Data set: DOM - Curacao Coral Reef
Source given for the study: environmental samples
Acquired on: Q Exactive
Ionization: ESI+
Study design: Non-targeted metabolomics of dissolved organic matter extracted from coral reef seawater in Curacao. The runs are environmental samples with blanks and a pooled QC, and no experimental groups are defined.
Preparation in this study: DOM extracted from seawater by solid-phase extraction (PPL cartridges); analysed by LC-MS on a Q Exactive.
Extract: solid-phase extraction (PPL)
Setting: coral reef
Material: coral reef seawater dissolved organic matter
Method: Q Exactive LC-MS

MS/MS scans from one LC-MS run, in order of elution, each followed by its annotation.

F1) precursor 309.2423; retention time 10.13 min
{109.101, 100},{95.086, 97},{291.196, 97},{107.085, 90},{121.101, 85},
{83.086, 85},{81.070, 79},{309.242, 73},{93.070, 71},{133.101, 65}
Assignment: Composition C19H33O3+; not identified further. Confidence 1.00.
Assigned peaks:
  81.070 C6H9+
  83.086 C6H11+
  93.070 C7H9+
  95.086 C7H11+
  107.085 C8H11+
  109.101 C8H13+
  121.101 C9H13+
  133.101 C10H13+
  309.242 C19H33O3+ precursor

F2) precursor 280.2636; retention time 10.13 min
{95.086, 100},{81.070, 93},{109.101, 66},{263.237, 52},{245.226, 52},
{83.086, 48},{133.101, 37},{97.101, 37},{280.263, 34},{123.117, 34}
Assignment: Composition C18H34NO+; not identified further. Confidence 0.99.
Assigned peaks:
  81.070 C6H9+
  83.086 C6H11+
  95.086 C7H11+
  97.101 C7H13+
  109.101 C8H13+
  123.117 C9H15+
  133.101 C10H13+
  245.226 C18H29+
  263.237 C18H31O+
  280.263 C18H34NO+ precursor

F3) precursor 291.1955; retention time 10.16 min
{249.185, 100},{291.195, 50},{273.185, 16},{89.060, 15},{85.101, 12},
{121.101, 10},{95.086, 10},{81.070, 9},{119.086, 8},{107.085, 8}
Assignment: Composition C18H27O3+; not identified further. Confidence 1.00.
Assigned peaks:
  81.070 C6H9+
  85.101 C6H13+
  95.086 C7H11+
  107.085 C8H11+
  119.086 C9H11+
  121.101 C9H13+
  249.185 C16H25O2+
  273.185 C18H25O2+
  291.195 C18H27O3+ precursor

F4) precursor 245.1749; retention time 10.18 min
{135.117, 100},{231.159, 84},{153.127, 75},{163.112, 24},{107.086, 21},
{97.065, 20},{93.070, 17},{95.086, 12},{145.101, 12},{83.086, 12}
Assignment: C13H25O4+; most likely C13H24O4 as [M+H]+. No structure assigned. Confidence 0.99.
Assigned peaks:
  83.086 C6H11+
  93.070 C7H9+
  95.086 C7H11+
  97.065 C6H9O+
  107.086 C8H11+
  135.117 C10H15+
  145.101 C11H13+
  153.127 C10H17O+
  163.112 C11H15O+
  231.159 C12H23O4+
Ranked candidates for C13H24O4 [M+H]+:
  Dimethyl undecanedioate, COC(=O)CCCCCCCCCC(=O)OC 14%
  12-methoxy-12-oxododecanoic acid, COC(=O)CCCCCCCCCCC(=O)O 4%
  something else 82%

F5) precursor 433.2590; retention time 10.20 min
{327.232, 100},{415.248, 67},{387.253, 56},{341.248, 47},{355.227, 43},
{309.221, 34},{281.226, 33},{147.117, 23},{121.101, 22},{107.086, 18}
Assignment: Composition C25H37O6+; not identified further. Confidence 0.99.
Assigned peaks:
  107.086 C8H11+
  121.101 C9H13+
  147.117 C11H15+
  281.226 C21H29+
  309.221 C22H29O+
  327.232 C22H31O2+
  341.248 C23H33O2+
  355.227 C23H31O3+
  387.253 C24H35O4+
  415.248 C25H35O5+

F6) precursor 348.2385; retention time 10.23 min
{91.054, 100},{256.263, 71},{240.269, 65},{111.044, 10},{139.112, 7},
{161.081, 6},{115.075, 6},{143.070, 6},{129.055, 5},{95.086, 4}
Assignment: Best ion formula, uncertain: C17H34NO6+. Confidence 0.84.
Assigned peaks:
  91.054 C7H7+
  95.086 C7H11+
  111.044 C6H7O2+
  115.075 C6H11O2+
  129.055 C6H9O3+
  139.112 C9H15O+
  143.070 C7H11O3+
  161.081 C7H13O4+

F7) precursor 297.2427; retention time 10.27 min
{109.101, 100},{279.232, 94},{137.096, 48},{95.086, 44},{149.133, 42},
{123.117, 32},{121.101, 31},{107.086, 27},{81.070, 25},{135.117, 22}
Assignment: Composition C18H33O3+; not identified further. Confidence 1.00.
Assigned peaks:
  81.070 C6H9+
  95.086 C7H11+
  107.086 C8H11+
  109.101 C8H13+
  121.101 C9H13+
  123.117 C9H15+
  135.117 C10H15+
  137.096 C9H13O+
  149.133 C11H17+
  279.232 C18H31O2+

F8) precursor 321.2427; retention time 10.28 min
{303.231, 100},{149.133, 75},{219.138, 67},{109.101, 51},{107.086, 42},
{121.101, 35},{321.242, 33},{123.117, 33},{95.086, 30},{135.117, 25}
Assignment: C20H33O3+; most likely C20H32O3 as [M+H]+. No structure assigned. Confidence 0.83.
Assigned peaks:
  95.086 C7H11+
  107.086 C8H11+
  109.101 C8H13+
  121.101 C9H13+
  123.117 C9H15+
  135.117 C10H15+
  149.133 C11H17+
  219.138 C14H19O2+
  303.231 C20H31O2+
  321.242 C20H33O3+ precursor

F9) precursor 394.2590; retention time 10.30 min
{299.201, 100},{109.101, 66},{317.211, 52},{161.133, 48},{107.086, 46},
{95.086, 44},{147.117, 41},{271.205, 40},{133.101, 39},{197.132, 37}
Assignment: C22H36NO5+; most likely C22H32O5 as [M+NH4]+. No structure assigned. Confidence 0.99.
Assigned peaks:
  95.086 C7H11+
  107.086 C8H11+
  109.101 C8H13+
  133.101 C10H13+
  147.117 C11H15+
  161.133 C12H17+
  197.132 C15H17+
  271.205 C19H27O+
  299.201 C20H27O2+
  317.211 C20H29O3+

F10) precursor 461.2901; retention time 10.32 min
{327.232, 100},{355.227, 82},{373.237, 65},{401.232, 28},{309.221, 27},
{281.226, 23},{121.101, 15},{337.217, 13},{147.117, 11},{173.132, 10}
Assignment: Composition C27H41O6+; not identified further. Confidence 0.99.
Assigned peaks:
  121.101 C9H13+
  147.117 C11H15+
  173.132 C13H17+
  281.226 C21H29+
  309.221 C22H29O+
  327.232 C22H31O2+
  355.227 C23H31O3+
  373.237 C23H33O4+
  401.232 C24H33O5+

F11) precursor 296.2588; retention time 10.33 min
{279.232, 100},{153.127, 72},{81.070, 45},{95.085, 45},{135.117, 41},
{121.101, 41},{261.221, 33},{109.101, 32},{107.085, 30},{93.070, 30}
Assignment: Composition C18H34NO2+; not identified further. Confidence 1.00.
Assigned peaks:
  81.070 C6H9+
  93.070 C7H9+
  95.085 C7H11+
  107.085 C8H11+
  109.101 C8H13+
  121.101 C9H13+
  135.117 C10H15+
  153.127 C10H17O+
  261.221 C18H29O+
  279.232 C18H31O2+

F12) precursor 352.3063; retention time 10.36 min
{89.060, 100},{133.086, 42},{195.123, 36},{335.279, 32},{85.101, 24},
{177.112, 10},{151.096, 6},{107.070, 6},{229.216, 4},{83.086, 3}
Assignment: C18H42NO5+; most likely C18H38O5 as [M+NH4]+. No structure assigned. Confidence 0.99.
Assigned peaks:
  85.101 C6H13+
  107.070 C4H11O3+
  151.096 C6H15O4+
  195.123 C8H19O5+
  335.279 C18H39O5+
Ranked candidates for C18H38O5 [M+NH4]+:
  2-[2-[2-(2-decoxyethoxy)ethoxy]ethoxy]ethanol, CCCCCCCCCCOCCOCCOCCOCCO 37%
  2-[2-[2-[2-(8-methylnonoxy)ethoxy]ethoxy]ethoxy]ethanol, CC(C)CCCCCCCOCCOCCOCCOCCO 5%
  something else 58%

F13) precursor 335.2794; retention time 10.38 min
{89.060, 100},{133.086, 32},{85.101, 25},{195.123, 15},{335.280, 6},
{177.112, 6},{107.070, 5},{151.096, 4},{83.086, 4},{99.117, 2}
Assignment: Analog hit: Tetraethyleneglycol monobutyl ether | CCCCOCCOCCOCCOCCO | [M+H]+ | delta +84.0939 | +C6H12. (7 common, 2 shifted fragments) Ion C18H39O5+, neutral C18H38O5. Treat the relationship as a lead only. Co-elutes with F12, which gives this ion as a fragment: possibly formed in the source.
Assigned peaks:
  83.086 C6H11+
  107.070 C4H11O3+
  151.096 C6H15O4+
  195.123 C8H19O5+
  335.280 C18H39O5+ precursor

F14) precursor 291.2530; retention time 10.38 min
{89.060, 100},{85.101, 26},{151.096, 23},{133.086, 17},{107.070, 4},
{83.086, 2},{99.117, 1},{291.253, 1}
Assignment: Composition C16H35O4+; not identified further. Class: Organooxygen compounds. Confidence 1.00.
Assigned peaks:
  85.101 C6H13+
  107.070 C4H11O3+
  151.096 C6H15O4+
  291.253 C16H35O4+ precursor

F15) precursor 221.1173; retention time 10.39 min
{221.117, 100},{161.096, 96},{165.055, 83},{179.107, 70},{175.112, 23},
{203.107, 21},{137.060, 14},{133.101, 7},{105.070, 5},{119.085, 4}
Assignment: Composition C13H17O3+; not identified further. Confidence 1.00.
Assigned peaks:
  105.070 C8H9+
  119.085 C9H11+
  133.101 C10H13+
  137.060 C8H9O2+
  161.096 C11H13O+
  165.055 C9H9O3+
  175.112 C12H15O+
  179.107 C11H15O2+
  203.107 C13H15O2+
  221.117 C13H17O3+ precursor

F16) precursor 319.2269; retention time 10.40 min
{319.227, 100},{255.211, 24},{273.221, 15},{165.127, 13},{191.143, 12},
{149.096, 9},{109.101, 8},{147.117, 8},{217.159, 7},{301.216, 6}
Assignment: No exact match. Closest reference: 7-hydroxy-1,4a-dimethyl-9-oxo-7-propan-2-yl-2,3,4,4b,5,6,10,10a-octahydrophenanthrene-1-carboxylic acid, CC(C)C1(O)C=C2C(=O)CC3C(C)(C(=O)O)CCCC3(C)C2CC1 ([M+H-H2O]+ 317.2111), shifted by +2.0157 (+H2). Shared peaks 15, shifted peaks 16. That gives C20H31O3+. Suggests two more hydrogens (a reduced form). The link is tentative.
Assigned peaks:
  109.101 C8H13+
  147.117 C11H15+
  149.096 C10H13O+
  165.127 C11H17O+
  191.143 C13H19O+
  217.159 C15H21O+
  255.211 C19H27+
  273.221 C19H29O+
  301.216 C20H29O2+
  319.227 C20H31O3+ precursor

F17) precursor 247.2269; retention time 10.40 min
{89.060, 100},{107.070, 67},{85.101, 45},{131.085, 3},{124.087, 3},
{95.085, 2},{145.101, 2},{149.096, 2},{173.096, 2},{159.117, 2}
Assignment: C14H31O3+; most likely C14H30O3 as [M+H]+. No structure assigned. Confidence 0.99.
Assigned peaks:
  85.101 C6H13+
  107.070 C4H11O3+
Ranked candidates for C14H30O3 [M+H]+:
  2-(2-decoxyethoxy)ethanol, CCCCCCCCCCOCCOCCO 37%
  something else 63%

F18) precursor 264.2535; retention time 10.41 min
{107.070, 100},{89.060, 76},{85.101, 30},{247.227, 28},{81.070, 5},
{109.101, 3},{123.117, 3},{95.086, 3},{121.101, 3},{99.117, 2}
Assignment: C14H34NO3+; most likely C14H30O3 as [M+NH4]+. No structure assigned. Confidence 0.95.
Assigned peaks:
  81.070 C6H9+
  85.101 C6H13+
  107.070 C4H11O3+
  247.227 C14H31O3+
Ranked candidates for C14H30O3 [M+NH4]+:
  2-(2-decoxyethoxy)ethanol, CCCCCCCCCCOCCOCCO 24%
  2-[2-(8-methylnonoxy)ethoxy]ethanol, CC(C)CCCCCCCOCCOCCO 8%
  2-[2-(7-methylnonoxy)ethoxy]ethanol, CCC(C)CCCCCCOCCOCCO 4%
  something else 64%

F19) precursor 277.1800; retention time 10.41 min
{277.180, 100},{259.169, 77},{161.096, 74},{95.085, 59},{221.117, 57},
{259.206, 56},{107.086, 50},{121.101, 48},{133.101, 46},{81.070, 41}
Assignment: Composition C17H25O3+; not identified further. Confidence 0.99.
Assigned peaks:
  81.070 C6H9+
  95.085 C7H11+
  107.086 C8H11+
  121.101 C9H13+
  133.101 C10H13+
  161.096 C11H13O+
  221.117 C13H17O3+
  259.169 C17H23O2+
  277.180 C17H25O3+ precursor

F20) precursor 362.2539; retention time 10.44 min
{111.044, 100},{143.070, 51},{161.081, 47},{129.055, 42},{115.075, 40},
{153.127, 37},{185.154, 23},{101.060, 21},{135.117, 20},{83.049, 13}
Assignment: Composition C18H36NO6+; not identified further. Confidence 1.00.
Assigned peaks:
  83.049 C5H7O+
  101.060 C5H9O2+
  111.044 C6H7O2+
  115.075 C6H11O2+
  129.055 C6H9O3+
  135.117 C10H15+
  143.070 C7H11O3+
  153.127 C10H17O+
  161.081 C7H13O4+
  185.154 C11H21O2+

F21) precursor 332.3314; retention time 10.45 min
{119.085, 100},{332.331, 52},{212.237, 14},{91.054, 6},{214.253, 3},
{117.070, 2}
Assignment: Composition C23H42N+; not identified further. Class: Benzene and substituted derivatives. Confidence 1.00.
Assigned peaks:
  91.054 C7H7+
  119.085 C9H11+
  212.237 C14H30N+
  332.331 C23H42N+ precursor

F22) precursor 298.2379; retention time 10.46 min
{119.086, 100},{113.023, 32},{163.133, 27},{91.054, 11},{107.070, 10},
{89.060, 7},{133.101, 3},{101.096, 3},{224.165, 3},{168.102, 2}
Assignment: C17H32NO3+; most likely C17H28O3 as [M+NH4]+. No structure assigned. Confidence 0.92.
Assigned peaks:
  91.054 C7H7+
  107.070 C4H11O3+
  113.023 C5H5O3+
  119.086 C9H11+
  163.133 C8H19O3+
Ranked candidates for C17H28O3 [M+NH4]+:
  CCCCOCCOCCOC(C)(C)c1ccccc1 (in silico) 14%
  something else 86%

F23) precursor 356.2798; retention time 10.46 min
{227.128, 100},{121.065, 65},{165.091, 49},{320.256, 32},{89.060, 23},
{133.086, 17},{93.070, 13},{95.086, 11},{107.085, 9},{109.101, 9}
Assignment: C20H38NO4+; most likely C20H34O4 as [M+NH4]+. No structure assigned. Confidence 0.94.
Assigned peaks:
  93.070 C7H9+
  95.086 C7H11+
  107.085 C8H11+
  109.101 C8H13+
  121.065 C8H9O+
  165.091 C10H13O2+
  227.128 C12H19O4+
Ranked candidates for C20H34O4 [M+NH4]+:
  CC(C)(C)CC(C)(C)c1ccc(OCCOCCOCCO)cc1 49%
  something else 51%

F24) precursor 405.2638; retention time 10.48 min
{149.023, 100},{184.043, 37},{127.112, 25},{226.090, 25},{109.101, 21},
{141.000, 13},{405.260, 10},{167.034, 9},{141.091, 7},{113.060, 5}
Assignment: C24H37O5+; most likely C24H36O5 as [M+H]+. No structure assigned. Confidence 0.90.
Assigned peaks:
  109.101 C8H13+
  113.060 C6H9O2+
  127.112 C8H15O+
  141.091 C8H13O2+
  149.023 C8H5O3+
  167.034 C8H7O4+
  405.260 C24H37O5+ precursor

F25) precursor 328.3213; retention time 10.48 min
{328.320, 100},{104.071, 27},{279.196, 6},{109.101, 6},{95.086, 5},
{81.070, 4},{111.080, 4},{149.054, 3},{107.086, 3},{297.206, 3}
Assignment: Best ion formula, uncertain: C20H42NO2+. Confidence 0.84.
Assigned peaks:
  81.070 C6H9+
  95.086 C7H11+
  107.086 C8H11+
  109.101 C8H13+
  111.080 C7H11O+
  328.320 C20H42NO2+ precursor

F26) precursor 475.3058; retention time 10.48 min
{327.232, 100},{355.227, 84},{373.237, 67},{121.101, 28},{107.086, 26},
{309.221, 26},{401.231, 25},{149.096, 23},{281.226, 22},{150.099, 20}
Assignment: Composition C28H43O6+; not identified further. Class: Prenol lipids. Confidence 0.99.
Assigned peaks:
  107.086 C8H11+
  121.101 C9H13+
  149.096 C10H13O+
  281.226 C21H29+
  309.221 C22H29O+
  327.232 C22H31O2+
  355.227 C23H31O3+
  373.237 C23H33O4+
  401.231 C24H33O5+

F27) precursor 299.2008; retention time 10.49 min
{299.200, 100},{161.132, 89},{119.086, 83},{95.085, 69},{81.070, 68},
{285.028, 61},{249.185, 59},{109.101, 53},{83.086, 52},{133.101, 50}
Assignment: Composition C20H27O2+; not identified further. Confidence 1.00.
Assigned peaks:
  81.070 C6H9+
  83.086 C6H11+
  95.085 C7H11+
  109.101 C8H13+
  119.086 C9H11+
  133.101 C10H13+
  161.132 C12H17+
  249.185 C16H25O2+
  299.200 C20H27O2+ precursor

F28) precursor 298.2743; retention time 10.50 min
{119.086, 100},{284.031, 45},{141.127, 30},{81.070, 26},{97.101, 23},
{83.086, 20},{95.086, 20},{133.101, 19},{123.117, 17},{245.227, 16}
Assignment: Composition C18H36NO2+; not identified further. Confidence 1.00.
Assigned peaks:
  81.070 C6H9+
  83.086 C6H11+
  95.086 C7H11+
  97.101 C7H13+
  119.086 C9H11+
  123.117 C9H15+
  133.101 C10H13+
  141.127 C9H17O+
  245.227 C18H29+

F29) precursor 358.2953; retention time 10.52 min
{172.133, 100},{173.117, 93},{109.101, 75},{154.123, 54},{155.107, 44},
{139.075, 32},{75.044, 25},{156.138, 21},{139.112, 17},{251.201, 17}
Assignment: Composition C20H40NO4+; not identified further. Confidence 0.93.
Assigned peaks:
  75.044 C3H7O2+
  109.101 C8H13+
  139.075 C8H11O2+
  139.112 C9H15O+
  154.123 C9H16NO+
  155.107 C9H15O2+
  156.138 C9H18NO+
  172.133 C9H18NO2+
  173.117 C9H17O3+

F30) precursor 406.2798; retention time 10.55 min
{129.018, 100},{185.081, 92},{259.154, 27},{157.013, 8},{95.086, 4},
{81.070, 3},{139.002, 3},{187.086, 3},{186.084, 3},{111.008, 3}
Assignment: C20H40NO7+; most likely C20H36O7 as [M+NH4]+. No structure assigned. Confidence 0.99.
Assigned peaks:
  129.018 C5H5O4+
  157.013 C6H5O5+
  185.081 C9H13O4+
  259.154 C13H23O5+
Ranked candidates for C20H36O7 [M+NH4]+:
  CCCCCCOC(=O)C(O)(CC(=O)OCCCC)CC(=O)OCCCC 28%
  CCCCCCOC(=O)CC(O)(CC(=O)OCCCC)C(=O)OCCCC (in silico) 15%
  tributyl 2-ethoxypropane-1,2,3-tricarboxylate, CCCCOC(=O)CC(CC(=O)OCCCC)(OCC)C(=O)OCCCC 4%
  something else 53%
